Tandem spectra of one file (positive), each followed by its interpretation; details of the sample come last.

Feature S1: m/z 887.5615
283.0190; 100 "C6H13NaO9P+"
605.5487; 14
627.5278; 3
887.5677; 10 "C45H85NaO13P+ precursor"
C45H85NaO13P+; most likely C45H85O13P as [M+Na]+. No structure assigned. Likely class: Glycerophospholipids.

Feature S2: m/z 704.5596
184.0734; 100 "C5H15NO4P+"
563.5015; 2
Level 3: PC O-31:1 | C39H78NO7P | [M+H]+.

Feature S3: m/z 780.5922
109.1104; 3
184.0733; 100 "C5H15NO4P+"
248.1608; 3
536.2142; 3
639.5341; 4
750.4587; 4
Ion formula C45H83NO7P+; adduct and structure open. Likely class: Glycerophospholipids.

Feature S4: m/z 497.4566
57.0703; 73 "C4H9+"
71.0857; 100 "C5H11+"
85.1012; 62 "C6H13+"
99.1169; 11 "C7H15+"
101.0595; 15 "C5H9O2+"
111.0441; 42 "C6H7O2+"
129.0546; 79 "C6H9O3+"
147.0654; 18 "C6H11O4+"
Ion formula C31H61O4+; adduct and structure open. Likely class: Fatty Acyls.

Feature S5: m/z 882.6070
81.0699; 3
97.1012; 3
110.0645; 2
267.9186; 3
314.0166; 3
359.7832; 2
605.5511; 100 "C39H73O4+"
606.5507; 4
608.0053; 3
741.4012; 3
PI 36:1, C45H85O13P, [M+NH4]+; phosphatidylinositol by its class-specific fragments.

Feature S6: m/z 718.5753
184.0733; 100 "C5H15NO4P+"
718.5745; 3 "C40H81NO7P+ precursor"
[M+H]+ of PC O-32:1, C40H80NO7P.

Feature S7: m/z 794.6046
86.0966; 2
184.0734; 100 "C5H15NO4P+"
794.6140; 3 "C46H85NO7P+ precursor"
C46H85NO7P+; most likely C46H84NO7P as [M+H]+. No structure assigned.

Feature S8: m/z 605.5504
57.0703; 12 "C4H9+"
71.0857; 13 "C5H11+"
81.0699; 16 "C6H9+"
83.0856; 14 "C6H11+"
85.1012; 9 "C6H13+"
95.0856; 22 "C7H11+"
97.1012; 16 "C7H13+"
109.1013; 15 "C8H13+"
265.2526; 11 "C18H33O+"
605.5505; 100 "C39H73O4+ precursor"
Ion formula C39H73O4+; adduct and structure open. Likely class: Glycerolipids.

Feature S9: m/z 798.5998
86.0964; 2
184.0733; 100 "C5H15NO4P+"
798.6063; 2 "C45H85NO8P+ precursor"
Best ion formula, uncertain: C45H85NO8P+.

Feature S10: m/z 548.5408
83.0856; 5 "C6H11+"
95.0856; 6 "C7H11+"
97.1010; 5 "C7H13+"
121.1010; 4 "C9H13+"
135.1166; 4
264.2687; 11 "C18H34N+"
308.2960; 27 "C20H38NO+"
344.0460; 4
530.5294; 100 "C36H68NO+ loss of H2O"
548.5403; 64 "C36H70NO2+ precursor"
Ion formula C36H70NO2+; adduct and structure open.

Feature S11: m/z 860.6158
184.0734; 100 "C5H15NO4P+"
Fragments are those of a phosphatidylcholine. Mass fits PC 42:7, C50H86NO8P, as [M+H]+.

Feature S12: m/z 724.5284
67.0544; 8 "C5H7+"
81.0698; 10 "C6H9+"
91.0543; 8 "C7H7+"
95.0858; 11 "C7H11+"
105.0701; 9 "C8H9+"
119.0858; 12 "C9H11+"
203.1795; 13 "C15H23+"
266.2836; 10 "C18H36N+"
361.2735; 100 "C23H37O3+"
364.2612; 39 "C18H39NO4P+"
Ion formula C41H75NO7P+; adduct and structure open. Likely class: Glycerophospholipids.

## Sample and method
Species: Homo sapiens
Acquired on: Thermo Q Exactive Orbitrap
Sample: material: prostate cancer cells; strain: 22Rv1; extract: butanol-methanol 1:1; genotype: THEM6 knockout 2 (CRISPR); condition: 22rv1_T6_KO2; chromatography: Reversed phase; Acquity CSH C18 (100 x 2.1mm, 1.7um)
Study: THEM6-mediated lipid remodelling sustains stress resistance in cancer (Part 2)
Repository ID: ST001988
